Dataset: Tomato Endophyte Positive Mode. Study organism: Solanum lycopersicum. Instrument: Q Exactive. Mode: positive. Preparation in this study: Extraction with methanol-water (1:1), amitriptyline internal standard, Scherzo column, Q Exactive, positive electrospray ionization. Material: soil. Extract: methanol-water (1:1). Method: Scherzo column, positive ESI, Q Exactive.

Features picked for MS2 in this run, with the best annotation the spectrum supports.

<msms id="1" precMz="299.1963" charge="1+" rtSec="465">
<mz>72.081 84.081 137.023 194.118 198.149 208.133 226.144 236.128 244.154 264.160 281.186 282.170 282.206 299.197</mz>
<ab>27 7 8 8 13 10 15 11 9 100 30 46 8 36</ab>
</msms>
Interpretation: Composition C15H27N2O4+; not identified further. (p = 0.94).
Fragment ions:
- 72.081 C4H10N+
- 84.081 C5H10N+
- 137.023 C7H5O3+
- 194.118 C11H16NO2+
- 198.149 C11H20NO2+
- 208.133 C12H18NO2+ loss of C3H9NO2
- 226.144 C12H20NO3+ loss of C3H7NO
- 236.128 C13H18NO3+ loss of C2H9NO
- 244.154 C12H22NO4+ loss of C3H5N
- 264.160 C15H22NO3+ loss of H2O + NH3
- 281.186 C15H25N2O3+ loss of H2O
- 282.170 C15H24NO4+ loss of NH3
- 299.197 precursor

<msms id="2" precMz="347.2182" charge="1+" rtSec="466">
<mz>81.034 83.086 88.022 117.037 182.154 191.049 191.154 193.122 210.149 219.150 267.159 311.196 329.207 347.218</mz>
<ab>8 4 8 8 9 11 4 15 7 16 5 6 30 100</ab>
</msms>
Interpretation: Composition C16H31N2O6+; not identified further. This ion alone may not settle the call. (p = 0.91).
Fragment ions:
- 81.034 C5H5O+
- 83.086 C6H11+
- 182.154 C11H20NO+
- 210.149 C12H20NO2+
- 219.150 C13H19N2O+
- 267.159 C15H23O4+ loss of CH8N2O2
- 311.196 C16H27N2O4+ loss of 2 H2O
- 329.207 C16H29N2O5+ loss of H2O
- 347.218 precursor

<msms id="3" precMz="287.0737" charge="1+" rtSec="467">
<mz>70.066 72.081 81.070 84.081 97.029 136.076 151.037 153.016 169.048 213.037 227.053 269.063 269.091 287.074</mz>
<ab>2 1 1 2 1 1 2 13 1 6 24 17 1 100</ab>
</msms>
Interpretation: Likely formula C10H16O8 ([M+Na]+, ion C10H16NaO8+). (p = 0.99).
Fragment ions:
- 151.037 C6H8NaO3+
- 153.016 C5H6NaO4+
- 213.037 C7H10NaO6+ loss of C3H6O2
- 227.053 C8H12NaO6+ loss of C2H4O2
- 269.063 C10H14NaO7+ loss of H2O
- 287.074 precursor

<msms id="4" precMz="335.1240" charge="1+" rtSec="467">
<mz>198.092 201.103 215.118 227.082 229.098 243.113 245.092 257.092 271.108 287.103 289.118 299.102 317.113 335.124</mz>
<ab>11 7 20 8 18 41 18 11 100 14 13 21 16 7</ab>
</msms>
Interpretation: Composition C16H19N2O6+; not identified further. (p = 0.99).
Fragment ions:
- 198.092 C13H12NO+
- 201.103 C12H13N2O+
- 215.118 C13H15N2O+
- 227.082 C13H11N2O2+
- 229.098 C13H13N2O2+
- 243.113 C14H15N2O2+ loss of C2H4O4
- 245.092 C13H13N2O3+ loss of C3H6O3
- 257.092 C14H13N2O3+ loss of C2H6O3
- 271.108 C15H15N2O3+ loss of CH2O2 + H2O
- 287.103 C15H15N2O4+ loss of CH4O2
- 289.118 C15H17N2O4+ loss of CH2O2
- 299.102 C16H15N2O4+ loss of 2 H2O
- 317.113 C16H17N2O5+ loss of H2O
- 335.124 precursor

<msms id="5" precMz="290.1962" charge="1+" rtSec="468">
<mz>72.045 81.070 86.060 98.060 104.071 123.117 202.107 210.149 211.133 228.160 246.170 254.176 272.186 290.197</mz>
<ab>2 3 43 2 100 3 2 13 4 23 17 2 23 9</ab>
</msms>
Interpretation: Composition C14H28NO5+; not identified further. (p = 0.99).
Fragment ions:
- 86.060 C4H8NO+
- 104.071 C4H10NO2+
- 210.149 C12H20NO2+ loss of C2H8O3
- 228.160 C12H22NO3+ loss of C2H6O2
- 246.170 C12H24NO4+ loss of C2H4O
- 272.186 C14H26NO4+ loss of H2O
- 290.197 precursor

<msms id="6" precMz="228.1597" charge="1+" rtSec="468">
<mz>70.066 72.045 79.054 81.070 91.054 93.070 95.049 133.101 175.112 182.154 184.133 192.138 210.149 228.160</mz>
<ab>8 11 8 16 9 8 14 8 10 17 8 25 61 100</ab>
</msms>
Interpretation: Composition C12H22NO3+; not identified further. (p = 0.98).
Fragment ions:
- 70.066 C4H8N+
- 72.045 C3H6NO+
- 79.054 C6H7+
- 81.070 C6H9+
- 91.054 C7H7+
- 93.070 C7H9+
- 95.049 C6H7O+
- 133.101 C10H13+ loss of C2H9NO3
- 175.112 C12H15O+ loss of 2 H2O + NH3
- 182.154 C11H20NO+ loss of CH2O2
- 184.133 C10H18NO2+ loss of C2H4O
- 192.138 C12H18NO+ loss of 2 H2O
- 210.149 C12H20NO2+ loss of H2O
- 228.160 precursor

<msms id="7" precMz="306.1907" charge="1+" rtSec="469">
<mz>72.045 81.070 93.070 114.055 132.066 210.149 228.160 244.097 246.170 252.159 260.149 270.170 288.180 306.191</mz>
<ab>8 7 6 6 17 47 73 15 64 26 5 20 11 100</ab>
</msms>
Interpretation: Likely formula C14H27NO6 ([M+H]+, ion C14H28NO6+). (p = 0.96).
Fragment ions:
- 72.045 C3H6NO+
- 81.070 C6H9+
- 93.070 C7H9+
- 114.055 C5H8NO2+
- 132.066 C5H10NO3+
- 210.149 C12H20NO2+ loss of C2H8O4
- 228.160 C12H22NO3+ loss of C2H6O3
- 246.170 C12H24NO4+ loss of C2H4O2
- 252.159 C14H22NO3+ loss of 3 H2O
- 260.149 C12H22NO5+ loss of C2H6O
- 270.170 C14H24NO4+ loss of 2 H2O
- 288.180 C14H26NO5+ loss of H2O
- 306.191 precursor

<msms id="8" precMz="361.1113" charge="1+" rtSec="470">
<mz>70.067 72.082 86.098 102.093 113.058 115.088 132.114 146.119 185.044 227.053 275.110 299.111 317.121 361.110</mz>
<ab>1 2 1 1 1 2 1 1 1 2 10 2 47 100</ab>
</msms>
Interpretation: Likely formula C13H22O10 ([M+Na]+, ion C13H22NaO10+). (p = 0.94).
Fragment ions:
- 227.053 C8H12NaO6+
- 275.110 C10H20NaO7+ loss of C3H2O3
- 299.111 C12H20NaO7+ loss of CH2O3
- 317.121 C12H22NaO8+ loss of CO2
- 361.110 precursor

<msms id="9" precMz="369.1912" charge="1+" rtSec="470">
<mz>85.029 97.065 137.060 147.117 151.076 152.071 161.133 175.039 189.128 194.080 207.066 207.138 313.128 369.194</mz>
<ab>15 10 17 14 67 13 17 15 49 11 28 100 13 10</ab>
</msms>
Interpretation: Composition C19H29O7+; not identified further. (p = 0.99).
Fragment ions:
- 85.029 C4H5O2+
- 97.065 C6H9O+
- 137.060 C8H9O2+
- 147.117 C11H15+
- 151.076 C9H11O2+
- 161.133 C12H17+
- 175.039 C10H7O3+
- 189.128 C13H17O+
- 207.066 C11H11O4+
- 207.138 C13H19O2+
- 313.128 C15H21O7+ loss of C4H8
- 369.194 precursor

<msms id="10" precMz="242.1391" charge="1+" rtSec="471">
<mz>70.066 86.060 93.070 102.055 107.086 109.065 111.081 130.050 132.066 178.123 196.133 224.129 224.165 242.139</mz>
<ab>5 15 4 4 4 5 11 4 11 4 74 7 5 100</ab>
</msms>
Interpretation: Likely formula C12H19NO4 ([M+H]+, ion C12H20NO4+). Class: Carboxylic acids and derivatives. (p = 0.85).
Fragment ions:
- 70.066 C4H8N+
- 86.060 C4H8NO+
- 93.070 C7H9+
- 102.055 C4H8NO2+
- 107.086 C8H11+
- 109.065 C7H9O+
- 111.081 C7H11O+
- 130.050 C5H8NO3+
- 132.066 C5H10NO3+
- 178.123 C11H16NO+ loss of CH2O2 + H2O
- 196.133 C11H18NO2+ loss of CH2O2
- 224.129 C12H18NO3+ loss of H2O
- 242.139 precursor

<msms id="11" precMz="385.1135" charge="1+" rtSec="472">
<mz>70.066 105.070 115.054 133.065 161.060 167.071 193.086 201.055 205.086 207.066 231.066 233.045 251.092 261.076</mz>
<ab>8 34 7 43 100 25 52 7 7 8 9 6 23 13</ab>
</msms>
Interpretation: Composition C17H21O10+; not identified further. (p = 0.99).
Fragment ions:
- 105.070 C8H9+
- 115.054 C9H7+
- 133.065 C9H9O+
- 161.060 C10H9O2+
- 167.071 C9H11O3+
- 193.086 C11H13O3+
- 201.055 C12H9O3+
- 205.086 C12H13O3+
- 207.066 C11H11O4+
- 231.066 C13H11O4+
- 233.045 C12H9O5+
- 251.092 C13H15O5+
- 261.076 C14H13O5+

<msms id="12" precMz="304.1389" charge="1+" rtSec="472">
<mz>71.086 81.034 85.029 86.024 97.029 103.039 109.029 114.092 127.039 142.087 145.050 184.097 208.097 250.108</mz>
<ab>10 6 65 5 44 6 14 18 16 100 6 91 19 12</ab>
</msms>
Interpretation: Composition C13H22NO7+; not identified further. (p = 0.98).
Fragment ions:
- 71.086 C5H11+
- 81.034 C5H5O+
- 85.029 C4H5O2+
- 86.024 C3H4NO2+
- 97.029 C5H5O2+
- 103.039 C4H7O3+
- 109.029 C6H5O2+
- 114.092 C6H12NO+
- 127.039 C6H7O3+
- 142.087 C7H12NO2+
- 145.050 C6H9O4+
- 184.097 C9H14NO3+
- 208.097 C11H14NO3+ loss of C2H8O4
- 250.108 C13H16NO4+ loss of 3 H2O

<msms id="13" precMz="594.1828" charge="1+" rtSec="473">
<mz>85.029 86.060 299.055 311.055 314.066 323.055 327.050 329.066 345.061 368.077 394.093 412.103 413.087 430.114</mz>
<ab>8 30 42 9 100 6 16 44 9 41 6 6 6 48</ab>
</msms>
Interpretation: Composition C27H32NO14+; not identified further. (p = 0.96).
Fragment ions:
- 85.029 C4H5O2+
- 86.060 C4H8NO+
- 299.055 C16H11O6+
- 311.055 C17H11O6+
- 314.066 C16H12NO6+
- 323.055 C18H11O6+
- 327.050 C17H11O7+
- 329.066 C17H13O7+
- 345.061 C17H13O8+
- 368.077 C19H14NO7+
- 412.103 C21H18NO8+
- 413.087 C21H17O9+
- 430.114 C21H20NO9+

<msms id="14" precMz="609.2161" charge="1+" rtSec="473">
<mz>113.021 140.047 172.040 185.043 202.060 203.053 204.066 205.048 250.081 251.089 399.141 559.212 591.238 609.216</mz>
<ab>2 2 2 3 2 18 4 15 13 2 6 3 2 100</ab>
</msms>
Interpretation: Likely formula C27H38O14 ([M+Na]+, ion C27H38NaO14+). (p = 0.99).
Fragment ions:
- 113.021 C3H6NaO3+
- 185.043 C6H10NaO5+
- 203.053 C6H12NaO6+
- 205.048 C9H10NaO4+
- 250.081 C11H15NaO5+•
- 251.089 C11H16NaO5+
- 399.141 C20H24NaO7+
- 609.216 precursor

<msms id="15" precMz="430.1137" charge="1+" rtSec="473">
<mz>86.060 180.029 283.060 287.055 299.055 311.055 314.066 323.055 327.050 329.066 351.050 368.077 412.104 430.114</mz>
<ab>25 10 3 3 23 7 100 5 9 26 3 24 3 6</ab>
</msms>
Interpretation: Ion formula probably C21H20NO9+. (p = 0.79).
Fragment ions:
- 86.060 C4H8NO+
- 180.029 C8H6NO4+
- 299.055 C16H11O6+
- 311.055 C17H11O6+
- 314.066 C16H12NO6+
- 323.055 C18H11O6+
- 327.050 C17H11O7+
- 329.066 C17H13O7+
- 368.077 C19H14NO7+ loss of C2H6O2
- 430.114 precursor

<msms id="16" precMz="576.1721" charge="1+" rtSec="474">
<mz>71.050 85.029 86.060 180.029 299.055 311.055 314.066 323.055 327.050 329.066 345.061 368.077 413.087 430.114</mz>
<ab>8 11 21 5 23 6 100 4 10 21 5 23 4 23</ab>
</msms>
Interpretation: Composition C27H30NO13+; not identified further. This ion alone may not settle the call. (p = 0.92).
Fragment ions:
- 71.050 C4H7O+
- 85.029 C4H5O2+
- 86.060 C4H8NO+
- 180.029 C8H6NO4+
- 299.055 C16H11O6+
- 311.055 C17H11O6+
- 314.066 C16H12NO6+
- 327.050 C17H11O7+
- 329.066 C17H13O7+
- 345.061 C17H13O8+
- 368.077 C19H14NO7+
- 413.087 C21H17O9+
- 430.114 C21H20NO9+

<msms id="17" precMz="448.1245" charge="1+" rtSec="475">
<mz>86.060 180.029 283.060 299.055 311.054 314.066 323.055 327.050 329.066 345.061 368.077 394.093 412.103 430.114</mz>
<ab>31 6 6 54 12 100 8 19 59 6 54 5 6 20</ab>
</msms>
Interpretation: Composition C21H22NO10+; not identified further. Class: Flavonoids. (p = 1.00).
Fragment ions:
- 86.060 C4H8NO+
- 180.029 C8H6NO4+
- 283.060 C16H11O5+
- 299.055 C16H11O6+
- 311.054 C17H11O6+
- 314.066 C16H12NO6+
- 323.055 C18H11O6+
- 327.050 C17H11O7+
- 329.066 C17H13O7+
- 345.061 C17H13O8+
- 368.077 C19H14NO7+ loss of C2H8O3
- 394.093 C21H16NO7+ loss of 3 H2O
- 412.103 C21H18NO8+ loss of 2 H2O
- 430.114 C21H20NO9+ loss of H2O

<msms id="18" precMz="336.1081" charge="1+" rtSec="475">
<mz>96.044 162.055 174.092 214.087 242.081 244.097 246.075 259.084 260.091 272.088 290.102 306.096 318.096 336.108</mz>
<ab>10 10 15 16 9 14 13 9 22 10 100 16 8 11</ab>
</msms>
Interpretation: Ion formula probably C16H18NO7+. (p = 0.79).
Fragment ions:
- 96.044 C5H6NO+
- 162.055 C9H8NO2+
- 174.092 C11H12NO+
- 214.087 C13H12NO2+
- 242.081 C14H12NO3+ loss of C2H6O4
- 244.097 C14H14NO3+ loss of C2H4O4
- 246.075 C13H12NO4+ loss of C3H6O3
- 260.091 C14H14NO4+ loss of C2H4O3
- 290.102 C15H16NO5+ loss of CH2O2
- 306.096 C15H16NO6+ loss of CH2O
- 336.108 precursor

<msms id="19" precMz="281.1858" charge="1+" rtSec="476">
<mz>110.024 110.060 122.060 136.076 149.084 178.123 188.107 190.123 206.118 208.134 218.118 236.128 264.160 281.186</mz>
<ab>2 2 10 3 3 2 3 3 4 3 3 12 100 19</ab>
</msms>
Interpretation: Composition C15H25N2O3+; not identified further. (p = 0.96).
Fragment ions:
- 122.060 C7H8NO+
- 236.128 C13H18NO3+ loss of C2H7N
- 264.160 C15H22NO3+ loss of NH3
- 281.186 precursor

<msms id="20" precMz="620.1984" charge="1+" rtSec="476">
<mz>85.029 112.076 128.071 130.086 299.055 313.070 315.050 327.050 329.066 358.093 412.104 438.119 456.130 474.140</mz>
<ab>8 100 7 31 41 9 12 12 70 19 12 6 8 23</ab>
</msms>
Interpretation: Likely formula C29H33NO14 ([M+H]+, ion C29H34NO14+). (p = 0.93).
Fragment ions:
- 85.029 C4H5O2+
- 112.076 C6H10NO+
- 128.071 C6H10NO2+
- 130.086 C6H12NO2+
- 299.055 C16H11O6+
- 313.070 C17H13O6+
- 315.050 C16H11O7+
- 327.050 C17H11O7+
- 329.066 C17H13O7+
- 358.093 C18H16NO7+
- 412.104 C21H18NO8+
- 438.119 C23H20NO8+
- 456.130 C23H22NO9+
- 474.140 C23H24NO10+
